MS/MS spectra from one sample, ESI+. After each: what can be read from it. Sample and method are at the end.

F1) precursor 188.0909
(69.0702,15.43) = C5H9+ loss of C3H5NO4; (71.0495,6.46) = C4H7O+ loss of C4H7NO3; (79.0543,6.54) = C6H7+ loss of C2H7NO4; (81.0700,17.72) = C6H9+ loss of C2H5NO4; (83.0492,5.55) = C5H7O+ loss of C3H7NO3; (93.0698,5.76) = C7H9+ loss of CH5NO4; (95.0855,8.29) = C7H11+ loss of CH3NO4; (97.0648,13.09) = C6H9O+ loss of C2H5NO3; (99.0804,7.06) = C6H11O+ loss of C2H3NO3; (107.0491,9.86) = C7H7O+ loss of CH7NO3; (107.0854,6.68); (109.0648,30.59) = C7H9O+ loss of CH5NO3; (111.0441,6.81) = C6H7O2+ loss of C2H7NO2; (111.0805,6.42) = C7H11O+ loss of CH3NO3; (115.0754,7.66) = C6H11O2+ loss of C2H3NO2; (118.0462,9.51); (123.0804,13.88); (125.0597,14.20) = C7H9O2+ loss of CH5NO2; (125.0961,9.37); (126.0911,6.63); (127.0753,6.23) = C7H11O2+ loss of CH3NO2; (135.0440,14.40) = C8H7O2+ loss of 2 H2O + NH3; (141.0909,18.90); (151.0756,5.51); (153.0546,24.98) = C8H9O3+ loss of H2O + NH3; (153.0910,6.94); (171.0652,100.00) = C8H11O4+ loss of NH3; (172.0685,9.88)
Call: Ion C8H14NO4+, likely [M+NH4]+ of C8H10O4; structure open. (p = 0.96). Observed at 53 s.

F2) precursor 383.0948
(70.0654,1.29); (73.8958,0.63); (83.0491,0.98) = C5H7O+; (85.0284,5.79) = C4H5O2+; (97.0282,3.24) = C5H5O2+; (99.0443,1.29) = C5H7O2+; (103.0388,6.54) = C4H7O3+; (109.0286,1.17) = C6H5O2+; (112.0870,1.10); (115.0385,1.55) = C5H7O3+; (127.0388,9.99) = C6H7O3+; (140.0685,6.38); (145.0495,4.78) = C6H9O4+; (157.0493,5.79) = C7H9O4+; (163.0601,2.82) = C6H11O5+; (167.1071,0.97) = C10H15O2+; (183.0993,0.86) = C8H16NaO3+ loss of C7H4O7; (185.0420,20.84) = C6H10NaO5+ loss of C9H10O5; (186.0457,1.23); (189.0430,1.12); (197.0790,1.52) = C8H14NaO4+ loss of C7H6O6; (199.0934,1.43) = C8H16NaO4+ loss of C7H4O6; (209.0780,1.59) = C9H14NaO4+ loss of C6H6O6; (221.0424,15.53) = C9H10NaO5+ loss of C6H10O5; (222.0451,1.27); (222.0733,0.98); (353.0917,1.65); (383.0948,100.00) = precursor
Call: Ion C15H20NaO10+, likely [M+Na]+ of C15H20O10; structure open. (p = 0.93). Observed at 48 s.
Possible structures for C15H20O10 [M+Na]+ (probability): Glucosyringic acid, COc1cc(C(=O)O)cc(OC)c1OC1OC(CO)C(O)C(O)C1O, p=6%; Benzoic acid + 1O, 2MeO, O-Hex, COc1cc(C(=O)OC2OC(CO)C(O)C(O)C2O)cc(OC)c1O, p=4%; something else, p=90%

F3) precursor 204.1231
(81.0700,33.96) = C6H9+ loss of C3H9NO4; (95.0855,7.70) = C7H11+ loss of C2H7NO4; (97.0648,6.35) = C6H9O+ loss of C3H9NO3; (99.0804,18.75) = C6H11O+ loss of C3H7NO3; (109.0648,36.50) = C7H9O+ loss of C2H9NO3; (110.0680,3.04); (111.0441,3.35); (113.0960,3.05); (123.0803,15.37); (125.0597,5.05) = C7H9O2+ loss of C2H9NO2; (127.0753,31.93) = C7H11O2+ loss of C2H7NO2; (141.0909,100.00) = C8H13O2+ loss of CH5NO2; (142.0943,9.17); (151.0753,11.98) = C9H11O2+ loss of 2 H2O + NH3; (169.0859,81.69) = C9H13O3+ loss of H2O + NH3; (170.0893,8.89); (187.0965,34.62) = C9H15O4+ loss of NH3; (188.0997,4.12)
Call: Ion C9H18NO4+, likely [M+NH4]+ of C9H14O4; structure open. (p = 0.92). Observed at 45 s.

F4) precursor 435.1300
(123.0439,24.33) = C7H7O2+; (139.0389,14.83) = C7H7O3+; (147.0440,9.29) = C9H7O2+; (151.0390,79.10) = C8H7O3+; (152.0424,5.84); (163.0385,4.13) = C9H7O3+; (165.0549,7.87) = C9H9O3+; (181.0501,9.24) = C9H9O4+; (193.0498,6.93) = C10H9O4+; (285.0741,5.16); (303.0856,100.00) = C16H15O6+ loss of C5H8O4; (304.0884,19.48)
Call: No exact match. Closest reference: a known compound, OCC1OC(Oc2cc(O)c3c(c2)OC(c2ccc(O)c(O)c2)C(O)C3)C(O)C1O ([M+H]+ 423.1286), shifted by +12.0000 (+C). So [M+H]+ of C21H22O10. Treat the relationship as a lead only. Observed at 40 s.

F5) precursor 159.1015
(55.0183,3.05); (81.0700,12.82) = C6H9+ loss of C2H6O3; (84.0445,4.15); (95.0855,7.54) = C7H11+ loss of CH2O2 + H2O; (97.0648,100.00) = C6H9O+ loss of C2H6O2; (98.0680,8.12); (99.0803,7.37) = C6H11O+ loss of C2H4O2; (114.0913,4.49); (123.0803,7.51); (141.0909,38.89) = C8H13O2+ loss of H2O; (142.0944,3.90)
Call: Ion formula C8H15O3+; adduct and structure open. (p = 1.00). Observed at 59 s.

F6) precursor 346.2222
(62.0604,5.54) = C2H8NO+; (70.0654,12.34) = C4H8N+; (81.0701,4.29) = C6H9+; (102.0914,100.00) = C5H12NO+; (103.0948,5.54); (112.0869,7.43); (114.0915,8.07) = C6H12NO+; (123.0438,4.55) = C7H7O2+; (123.1168,19.21) = C9H15+; (128.1070,3.46); (137.0597,4.01) = C8H9O2+; (145.0498,4.58) = C6H9O4+; (155.0701,3.61); (183.0656,7.30) = C9H11O4+ loss of C8H21NO2; (346.2227,43.77) = precursor
Call: Ion C17H32NO6+, likely [M+H]+ of C17H31NO6; structure open. (p = 0.96). Observed at 60 s.
Possible structures for C17H31NO6 [M+H]+ (probability): CC1(C)CC(OC(=O)CCC(=O)OCCO)CC(C)(C)N1CCO (in silico), p=16%; CC1(C)CC(OCCOC(=O)CCC(=O)O)CC(C)(C)N1CCO (in silico), p=5%; something else, p=79%

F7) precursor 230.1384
(72.0810,26.10); (81.0701,7.71) = C6H9+ loss of C5H11NO4; (83.0493,7.65) = C5H7O+ loss of C6H13NO3; (84.0444,17.18); (86.0964,9.19); (90.0914,11.31); (95.0490,8.54) = C6H7O+ loss of C5H13NO3; (95.0854,8.33) = C7H11+ loss of C4H9NO4; (97.0648,100.00) = C6H9O+ loss of C5H11NO3; (99.0440,10.64) = C5H7O2+ loss of C6H13NO2; (107.0856,9.56) = C8H11+ loss of C3H9NO4; (109.0647,7.91) = C7H9O+ loss of C4H11NO3; (111.0442,11.80) = C6H7O2+ loss of C5H13NO2; (111.0803,14.66) = C7H11O+ loss of C4H9NO3; (118.0863,14.99); (123.0806,9.71); (125.0597,12.81) = C7H9O2+ loss of C4H11NO2; (130.1228,19.63); (135.0803,7.60); (139.0390,7.22); (139.0753,23.54) = C8H11O2+ loss of C3H9NO2; (151.0754,14.04) = C9H11O2+ loss of C2H9NO2; (153.0908,13.21) = C9H13O2+ loss of C2H7NO2; (165.0912,10.17) = C10H13O2+ loss of CH7NO2; (167.0704,11.97) = C9H11O3+ loss of C2H9NO; (169.0859,13.11) = C9H13O3+ loss of C2H7NO; (183.1145,19.87); (195.1015,8.68) = C11H15O3+ loss of H2O + NH3
Call: Ion formula C11H20NO4+; adduct and structure open. (p = 1.00). Observed at 49 s.

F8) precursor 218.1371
(71.0495,16.67) = C4H7O+ loss of C6H13NO3; (81.0701,18.91) = C6H9+ loss of C4H11NO4; (85.0285,27.44) = C4H5O2+ loss of C6H15NO2; (86.0602,26.20) = C4H8NO+ loss of C6H12O3; (87.0441,86.28) = C4H7O2+ loss of C6H13NO2; (93.0697,20.91) = C7H9+ loss of C3H11NO4; (95.0491,71.78) = C6H7O+ loss of C4H13NO3; (95.0855,21.75) = C7H11+ loss of C3H9NO4; (97.0286,21.40) = C5H5O2+ loss of C5H15NO2; (97.0647,30.86) = C6H9O+ loss of C4H11NO3; (99.0439,32.37) = C5H7O2+ loss of C5H13NO2; (109.0647,20.74) = C7H9O+ loss of C3H11NO3; (111.0804,29.54) = C7H11O+ loss of C3H9NO3; (115.0389,25.44) = C5H7O3+ loss of C5H13NO; (119.0855,22.51) = C9H11+ loss of CH9NO4; (123.0805,31.30); (137.0603,18.43) = C8H9O2+ loss of C2H11NO2; (141.0910,20.54) = C8H13O2+ loss of C2H7NO2; (153.0913,23.61) = C9H13O2+ loss of CH7NO2; (155.0703,37.50) = C8H11O3+ loss of C2H9NO; (158.0807,17.36) = C7H12NO3+ loss of C3H8O; (165.0912,27.76) = C10H13O2+ loss of 2 H2O + NH3; (172.1331,100.00) = C9H18NO2+ loss of CH2O2; (173.1370,16.89); (181.0860,27.59); (183.0653,87.55); (183.1015,78.03) = C10H15O3+ loss of H2O + NH3; (201.0753,21.01)
Call: Ion formula C10H20NO4+; adduct and structure open. Class: Carboxylic acids and derivatives. (p = 1.00). Observed at 60 s.

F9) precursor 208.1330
(70.0654,5.94) = C4H8N+ loss of C8H10O2; (81.0700,4.46) = C6H9+ loss of C6H9NO2; (87.0441,46.29) = C4H7O2+ loss of C8H11N; (93.0699,6.23) = C7H9+ loss of C5H9NO2; (95.0490,5.62) = C6H7O+ loss of C6H11NO; (99.0440,7.15) = C5H7O2+ loss of C7H11N; (107.0855,7.92) = C8H11+ loss of C4H7NO2; (109.0646,5.64) = C7H9O+ loss of C5H9NO; (109.1011,3.91) = C8H13+ loss of C4H5NO2; (111.0803,5.59) = C7H11O+ loss of C5H7NO; (112.0868,4.79); (121.0650,5.19) = C8H9O+ loss of C4H9NO; (121.1012,3.74); (122.0964,80.13) = C8H12N+ loss of C4H6O2; (123.0441,4.22) = C7H7O2+ loss of C5H11N; (123.0805,6.91); (123.1000,6.56); (135.0805,5.48); (146.0600,4.70) = C9H8NO+ loss of C3H10O; (149.0596,5.28) = C9H9O2+ loss of C3H9N; (149.0961,10.57) = C10H13O+ loss of C2H5NO; (151.0393,3.95); (151.1117,4.35) = C10H15O+ loss of C2H3NO; (161.0599,4.72); (163.0753,4.46) = C10H11O2+ loss of C2H7N; (163.1120,4.24) = C11H15O+ loss of CH3NO; (177.0549,4.17); (208.1333,100.00) = precursor
Call: Ion formula C12H18NO2+; adduct and structure open. (p = 0.99). Observed at 39 s.

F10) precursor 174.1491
(60.0561,4.77); (67.0545,4.29) = C5H7+ loss of C4H13NO2; (70.0654,5.32) = C4H8N+ loss of C5H12O2; (71.0494,5.51) = C4H7O+ loss of C5H13NO; (81.0700,10.94) = C6H9+ loss of C3H11NO2; (85.0284,5.47) = C4H5O2+ loss of C5H15N; (85.0648,5.66) = C5H9O+ loss of C4H11NO; (86.0601,49.80) = C4H8NO+ loss of C5H12O; (87.0441,80.71) = C4H7O2+ loss of C5H13N; (88.1121,25.42) = C5H14N+ loss of C4H6O2; (93.0698,7.18) = C7H9+ loss of C2H11NO2; (95.0491,5.51) = C6H7O+ loss of C3H13NO; (95.0855,9.14) = C7H11+ loss of C2H9NO2; (97.0648,18.52) = C6H9O+ loss of C3H11NO; (99.0441,9.61); (109.0410,6.13); (109.0648,14.54); (109.1012,5.11) = C8H13+ loss of CH7NO2; (111.0803,6.35) = C7H11O+ loss of C2H9NO; (118.0463,20.43); (127.0753,8.17); (128.0705,11.12); (137.0597,13.53); (139.0753,6.65); (155.0703,4.28); (155.1066,14.49); (156.1384,12.93) = C9H18NO+ loss of H2O; (174.1488,100.00) = precursor
Call: Ion C9H20NO2+, likely [M+H]+ of C9H19NO2; structure open. (p = 0.97). Observed at 55 s.
Possible structures for C9H19NO2 [M+H]+ (probability): 4-(pentylamino)butanoic acid, CCCCCNCCCC(=O)O, p=10%; something else, p=90%

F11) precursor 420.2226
(70.0654,10.49); (85.0286,11.49) = C4H5O2+; (93.0700,12.61) = C7H9+; (95.0853,8.21) = C7H11+; (99.0441,54.74) = C5H7O2+; (107.0854,10.50) = C8H11+; (109.0647,24.56) = C7H9O+; (112.0864,8.28); (118.0862,7.95); (119.0856,13.85) = C9H11+; (123.0805,65.33); (135.0806,29.79); (135.1168,20.97) = C10H15+; (140.0679,9.95); (145.1014,11.54) = C11H13+; (147.0805,44.46) = C10H11O+; (151.1112,8.30) = C10H15O+; (159.1168,17.33) = C12H15+; (163.1118,41.55) = C11H15O+; (165.0912,69.14) = C10H13O2+; (166.0941,7.69); (175.1116,21.98) = C12H15O+; (187.1118,9.84) = C13H15O+; (193.1223,33.15) = C12H17O2+; (205.1226,29.79) = C13H17O2+; (211.1330,8.90) = C12H19O3+; (223.1331,100.00) = C13H19O3+ loss of C6H15NO6; (224.1363,14.66)
Call: Ion C19H34NO9+, likely [M+NH4]+ of C19H30O9; structure open. (p = 0.93). Observed at 38 s.

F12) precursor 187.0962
(69.0701,7.51) = C5H9+ loss of C4H6O4; (71.0494,11.57) = C4H7O+ loss of C5H8O3; (79.0545,8.50) = C6H7+ loss of C3H8O4; (81.0700,47.02) = C6H9+ loss of C3H6O4; (83.0494,8.80) = C5H7O+ loss of C4H8O3; (95.0855,30.74) = C7H11+ loss of C2H4O4; (97.0283,7.57) = C5H5O2+ loss of C4H10O2; (97.0648,15.25) = C6H9O+ loss of C3H6O3; (99.0804,13.11) = C6H11O+ loss of C3H4O3; (105.0698,8.89) = C8H9+ loss of CH6O4; (107.0855,9.34) = C8H11+ loss of CH4O4; (109.0648,49.71) = C7H9O+ loss of C2H6O3; (111.0804,7.89) = C7H11O+ loss of C2H4O3; (118.0463,12.06); (123.0804,38.72); (125.0597,27.22) = C7H9O2+ loss of C2H6O2; (126.0631,19.14); (127.0754,14.15) = C7H11O2+ loss of C2H4O2; (135.0442,17.70) = C8H7O2+ loss of CH8O2; (140.1433,9.67); (141.0909,46.70) = C8H13O2+ loss of CH2O2; (151.0755,36.60) = C9H11O2+ loss of 2 H2O; (153.0547,23.21) = C8H9O3+ loss of CH6O; (155.0340,8.86); (161.0485,10.58); (163.9400,7.68); (169.0861,23.25) = C9H13O3+ loss of H2O; (171.0652,100.00) = C8H11O4+ loss of CH4
Call: Ion formula C9H15O4+; adduct and structure open. May be an in-source fragment. (p = 1.00). Observed at 57 s.

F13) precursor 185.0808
(69.0702,14.83) = C5H9+ loss of C4H4O4; (71.0494,16.43) = C4H7O+ loss of C5H6O3; (79.0544,17.47) = C6H7+ loss of C3H6O4; (81.0700,19.84) = C6H9+ loss of C3H4O4; (83.0493,15.54) = C5H7O+ loss of C4H6O3; (85.0649,15.25) = C5H9O+ loss of C4H4O3; (93.0699,28.25) = C7H9+ loss of C2H4O4; (95.0491,17.30) = C6H7O+ loss of C3H6O3; (95.0856,23.10) = C7H11+ loss of C2H2O4; (97.0648,44.14) = C6H9O+ loss of C3H4O3; (107.0856,18.29) = C8H11+ loss of CH2O4; (109.0648,25.90) = C7H9O+ loss of C2H4O3; (111.0440,17.09) = C6H7O2+ loss of C3H6O2; (111.0804,36.13) = C7H11O+ loss of C2H2O3; (121.0647,35.40) = C8H9O+ loss of CH2O2 + H2O; (121.1010,14.31); (123.0441,15.16) = C7H7O2+ loss of C2H6O2; (123.0804,36.91); (125.0597,100.00) = C7H9O2+ loss of C2H4O2; (125.0959,19.47); (133.0647,16.22); (139.0754,38.23) = C8H11O2+ loss of CH2O2; (149.0598,38.60) = C9H9O2+ loss of 2 H2O; (151.0754,52.44); (167.0703,44.29) = C9H11O3+ loss of H2O; (167.1067,20.31); (169.0859,25.05); (185.0807,17.02) = precursor
Call: Formula C9H12O4 ([M+H]+), rings plus double bonds: 4. No structure assigned. Observed at 61 s.

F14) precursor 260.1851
(70.0654,19.95) = C4H8N+ loss of C9H18O4; (71.0495,3.92) = C4H7O+ loss of C9H19NO3; (74.0967,5.95) = C4H12N+ loss of C9H14O4; (81.0700,3.97) = C6H9+ loss of C7H17NO4; (83.0493,4.64) = C5H7O+ loss of C8H19NO3; (87.0441,10.52) = C4H7O2+ loss of C9H19NO2; (95.0492,8.11) = C6H7O+ loss of C7H19NO3; (95.0854,4.13) = C7H11+ loss of C6H15NO4; (97.0650,5.05) = C6H9O+ loss of C7H17NO3; (99.0443,5.57) = C5H7O2+ loss of C8H19NO2; (109.0645,4.85) = C7H9O+ loss of C6H17NO3; (112.0869,9.91); (112.1119,5.46) = C7H14N+ loss of C6H12O4; (113.0596,9.12) = C6H9O2+ loss of C7H17NO2; (118.0861,6.74) = C5H12NO2+ loss of C8H14O2; (123.0802,3.99); (125.0597,7.21) = C7H9O2+ loss of C6H17NO2; (125.0961,6.32); (143.1062,5.17) = C8H15O2+ loss of C5H11NO2; (151.0753,4.35); (165.0910,5.56) = C10H13O2+ loss of C3H13NO2; (181.0857,3.94); (198.1487,16.97) = C11H20NO2+ loss of C2H6O2; (207.1012,4.28); (224.1645,16.38) = C13H22NO2+ loss of 2 H2O; (242.1750,36.50) = C13H24NO3+ loss of H2O; (243.1782,5.74); (260.1854,100.00) = precursor
Call: Ion formula C13H26NO4+; adduct and structure open. (p = 0.98). Observed at 48 s.

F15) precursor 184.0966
(55.0183,26.83) = C3H3O+ loss of C6H11NO2; (79.0544,23.40) = C6H7+ loss of C3H7NO3; (81.0700,14.10) = C6H9+ loss of C3H5NO3; (85.0285,37.82) = C4H5O2+ loss of C5H9NO; (87.0441,38.50) = C4H7O2+ loss of C5H7NO; (93.0699,35.50) = C7H9+ loss of C2H5NO3; (95.0491,41.24) = C6H7O+ loss of C3H7NO2; (95.0855,22.66) = C7H11+ loss of C2H3NO3; (97.0648,36.67) = C6H9O+ loss of C3H5NO2; (98.0600,100.00) = C5H8NO+ loss of C4H6O2; (99.0440,24.85) = C5H7O2+ loss of C4H7NO; (107.0491,21.42) = C7H7O+ loss of C2H7NO2; (109.0648,40.43) = C7H9O+ loss of C2H5NO2; (111.0804,17.16) = C7H11O+ loss of C2H3NO2; (113.0960,23.63) = C7H13O+ loss of C2HNO2; (113.9637,14.44); (121.0648,64.65) = C8H9O+ loss of CH5NO2; (123.0804,22.14); (125.0597,51.46) = C7H9O2+ loss of C2H5NO; (126.0913,33.59) = C7H12NO+ loss of C2H2O2; (138.0913,37.52) = C8H12NO+ loss of CH2O2; (139.0753,41.72) = C8H11O2+ loss of CH3NO; (141.0546,21.48) = C7H9O3+ loss of C2H5N; (149.0597,33.84) = C9H9O2+ loss of H2O + NH3; (155.1067,14.06); (166.0861,72.66) = C9H12NO2+ loss of H2O; (167.0701,21.29) = C9H11O3+ loss of NH3; (184.0965,33.76) = precursor
Call: Ion formula C9H14NO3+; adduct and structure open. (p = 1.00). Observed at 40 s.

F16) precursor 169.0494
(81.0336,6.16) = C5H5O+ loss of C3H4O3; (81.0700,9.39) = C6H9+ loss of C2O4; (95.0491,3.56); (95.0855,8.50); (97.0648,4.48) = C6H9O+ loss of C2O3; (99.0804,3.66); (105.0699,4.06); (109.0284,32.81) = C6H5O2+ loss of C2H4O2; (109.0648,12.51); (111.0076,3.62); (111.0441,5.79) = C6H7O2+ loss of C2H2O2; (111.0803,3.44); (123.0804,12.20); (125.0597,12.40) = C7H9O2+ loss of CO2; (126.0311,19.31) = C6H6O3+•; (126.0629,3.62); (127.0398,3.09); (141.0546,100.00) = C7H9O3+ loss of CO; (141.0909,11.53); (142.0581,8.58); (151.0754,8.89); (154.0261,6.69); (155.0339,5.65) = C7H7O4+ loss of CH2; (169.0495,52.49) = precursor
Call: Ion C8H9O4+, likely [M+H]+ of C8H8O4; structure open. (p = 0.80). Observed at 50 s.
Possible structures for C8H8O4 [M+H]+ (probability): 2,6-Dimethoxyquinone, COC1=CC(=O)C=C(OC)C1=O, p=30%; 2,5-Dimethoxy-1,4-benzoquinone, COC1=CC(=O)C(OC)=CC1=O, p=17%; 4,5-dimethoxycyclohexa-3,5-diene-1,2-dione, COC1=CC(=O)C(=O)C=C1OC, p=9%; 3,5-dimethoxycyclohexa-3,5-diene-1,2-dione, COC1=CC(=O)C(=O)C(OC)=C1, p=5%; something else, p=39%

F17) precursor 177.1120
(55.0548,3.01); (56.9654,3.11); (58.0656,3.01); (70.0654,6.93); (81.0700,31.91) = C6H9+ loss of C2H8O4; (89.0596,3.79); (91.0541,3.07); (95.0491,4.66) = C6H7O+ loss of C2H10O3; (95.0855,13.71) = C7H11+ loss of CH6O4; (97.0648,81.15) = C6H9O+ loss of C2H8O3; (98.0680,7.30); (99.0804,53.08) = C6H11O+ loss of C2H6O3; (100.0836,5.10); (107.0854,8.54); (118.0463,5.23); (119.0491,8.83); (123.0803,13.21); (128.9506,5.40); (131.0851,4.24); (135.9451,3.20); (136.0751,9.63); (141.0909,100.00) = C8H13O2+ loss of 2 H2O; (142.0943,10.83); (146.9613,4.70); (149.0961,3.66); (150.0550,27.86); (159.1015,4.44) = C8H15O3+ loss of H2O
Call: Ion C8H17O4+, likely [M+H]+ of C8H16O4; structure open. (p = 0.97). Observed at 57 s.

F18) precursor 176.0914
(59.0496,4.88) = C3H7O+ loss of C4H7NO3; (69.0338,4.46) = C4H5O+ loss of C3H9NO3; (69.0703,4.24) = C5H9+ loss of C2H5NO4; (70.0654,9.82); (71.0494,8.76) = C4H7O+ loss of C3H7NO3; (81.0701,11.69) = C6H9+ loss of CH5NO4; (83.0491,4.46) = C5H7O+ loss of C2H7NO3; (85.0285,5.47) = C4H5O2+ loss of C3H9NO2; (87.0441,28.12) = C4H7O2+ loss of C3H7NO2; (95.0492,4.27) = C6H7O+ loss of CH7NO3; (95.0856,12.00); (97.0648,100.00) = C6H9O+ loss of CH5NO3; (99.0440,8.14) = C5H7O2+ loss of C2H7NO2; (111.0806,4.29); (113.0597,23.17) = C6H9O2+ loss of CH5NO2; (113.0963,7.48); (115.0755,3.83); (116.0707,3.83); (123.0805,17.08); (125.0025,5.00); (128.9507,7.20); (131.0359,6.38); (131.0854,4.17); (139.0754,4.19); (141.0546,39.14) = C7H9O3+ loss of H2O + NH3; (141.0910,76.22); (146.9618,4.96); (159.0653,18.26) = C7H11O4+ loss of NH3
Call: Ion formula C7H14NO4+; adduct and structure open. (p = 1.00). Observed at 42 s.

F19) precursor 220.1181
(67.0547,4.02) = C5H7+ loss of C4H11NO5; (81.0700,4.51) = C6H9+ loss of C3H9NO5; (85.0285,6.63) = C4H5O2+ loss of C5H13NO3; (87.0442,17.24) = C4H7O2+ loss of C5H11NO3; (93.0699,7.17) = C7H9+ loss of C2H9NO5; (95.0492,4.27) = C6H7O+ loss of C3H11NO4; (97.0647,6.43) = C6H9O+ loss of C3H9NO4; (99.0439,3.82); (101.0236,5.23) = C4H5O3+ loss of C5H13NO2; (107.0491,5.33) = C7H7O+ loss of C2H11NO4; (109.0651,5.01) = C7H9O+ loss of C2H9NO4; (111.0805,6.18) = C7H11O+ loss of C2H7NO4; (121.0648,20.86) = C8H9O+ loss of CH9NO4; (123.0804,6.47); (125.0598,32.13) = C7H9O2+ loss of C2H9NO3; (127.0753,3.83); (139.0754,48.27) = C8H11O2+ loss of CH7NO3; (140.0786,3.76); (141.0546,13.64) = C7H9O3+ loss of C2H9NO2; (141.0911,4.89) = C8H13O2+ loss of CH5NO3; (143.0704,21.78) = C7H11O3+ loss of C2H7NO2; (149.0599,15.42) = C9H9O2+ loss of H9NO3; (157.0862,5.75) = C8H13O3+ loss of CH5NO2; (167.0704,50.10) = C9H11O3+ loss of 2 H2O + NH3; (168.0735,6.58); (185.0809,100.00) = C9H13O4+ loss of H2O + NH3; (186.0842,11.35); (203.0914,15.89) = C9H15O5+ loss of NH3
Call: Ion C9H18NO5+, likely [M+NH4]+ of C9H14O5; structure open. (p = 0.98). Observed at 42 s.
Possible structures for C9H14O5 [M+NH4]+ (probability): 3-hydroxy-4-(6-oxooxan-2-yl)butanoic acid, O=C(O)CC(O)CC1CCCC(=O)O1, p=4%; 4-oxononanedioic acid, O=C(O)CCCCC(=O)CCC(=O)O, p=4%; O=C(O)CCC1CCC(CC(=O)O)O1 (in silico), p=3%; something else, p=89%

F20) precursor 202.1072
(55.0183,4.94) = C3H3O+ loss of C6H13NO3; (57.0339,5.33) = C3H5O+ loss of C6H11NO3; (71.0494,4.20) = C4H7O+ loss of C5H9NO3; (83.0492,6.67) = C5H7O+ loss of C4H9NO3; (86.0602,4.24); (95.0855,4.62) = C7H11+ loss of C2H5NO4; (97.0648,9.75) = C6H9O+ loss of C3H7NO3; (99.0439,5.50) = C5H7O2+ loss of C4H9NO2; (101.0597,9.22) = C5H9O2+ loss of C4H7NO2; (109.0647,9.77) = C7H9O+ loss of C2H7NO3; (111.0440,11.51) = C6H7O2+ loss of C3H9NO2; (111.0804,7.20) = C7H11O+ loss of C2H5NO3; (113.0960,6.98) = C7H13O+ loss of C2H3NO3; (121.0648,12.16) = C8H9O+ loss of CH7NO3; (125.0597,100.00) = C7H9O2+ loss of C2H7NO2; (125.0959,5.89); (126.0630,7.30); (127.0752,3.89); (129.0546,6.02) = C6H9O3+ loss of C3H7NO; (139.0753,21.42) = C8H11O2+ loss of CH5NO2; (149.0598,10.64) = C9H9O2+ loss of 2 H2O + NH3; (155.1067,5.56); (167.0703,40.60) = C9H11O3+ loss of H2O + NH3; (168.0737,4.08); (171.0855,3.73); (185.0808,61.52) = C9H13O4+ loss of NH3; (186.0842,6.54); (202.1072,7.29) = precursor
Call: Ion formula C9H16NO4+; adduct and structure open. (p = 1.00). Observed at 49 s.

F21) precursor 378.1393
(70.0654,12.40); (85.0285,10.36) = C4H5O2+; (95.0492,6.18) = C6H7O+; (97.0283,4.68) = C5H5O2+; (112.0869,7.26); (123.0440,13.99) = C7H7O2+; (140.0467,50.59) = C7H8O3+•; (141.0499,4.30); (145.0499,3.12); (155.0702,70.56) = C8H11O3+; (156.0738,5.94); (180.0864,5.51) = C6H14NO5+ loss of C9H10O5; (181.0493,10.33) = C9H9O4+ loss of C6H15NO6; (199.0600,100.00) = C9H11O5+ loss of C6H13NO5; (200.0636,11.65)
Call: Glucosyringic acid, COc1cc(C(=O)O)cc(OC)c1OC1OC(CO)C(O)C(O)C1O or a close isomer (C15H20O10, [M+NH4]+). Class: Tannins. (p = 0.94). Observed at 47 s.
Possible structures for C15H20O10 [M+NH4]+ (probability): Glucosyringic acid, COc1cc(C(=O)O)cc(OC)c1OC1OC(CO)C(O)C(O)C1O, p=40%; Benzoic acid + 1O, 2MeO, O-Hex, COc1cc(C(=O)OC2OC(CO)C(O)C(O)C2O)cc(OC)c1O, p=12%; something else, p=48%

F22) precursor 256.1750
(89.0597,100.00) = C4H9O2+ (*CCOCCO); (90.0630,4.93); (133.0859,59.96) = C6H13O3+ (*CCOCCOCCO); (134.0892,4.12); (140.0681,3.01); (151.0965,5.24) = C6H15O4+ (*OCCOCCOCCO); (177.1122,8.71) = C8H17O4+ (*CCOCCOCCOCCO); (195.1226,4.75) = C8H19O5+ (*OCCOCCOCCOCCO); (239.1488,52.05) = C10H23O6+ loss of NH3; (240.1522,7.11)
Call: C10H22O6, seen as [M+NH4]+; assigned to pentaethylene glycol, OCCOCCOCCOCCOCCO. Class: Organooxygen compounds. (p = 0.90). Observed at 51 s.
Possible structures for C10H22O6 [M+NH4]+ (probability): pentaethylene glycol, OCCOCCOCCOCCOCCO, p=90%; something else, p=10%

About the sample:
Source: Homo sapiens
Mass spectrometer: Q Exactive
Study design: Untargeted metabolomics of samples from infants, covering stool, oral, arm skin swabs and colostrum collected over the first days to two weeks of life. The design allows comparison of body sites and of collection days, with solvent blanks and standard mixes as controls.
Material: oral cavity swab
Extract: ethanol-water (9:1)
Time: day 6
Method: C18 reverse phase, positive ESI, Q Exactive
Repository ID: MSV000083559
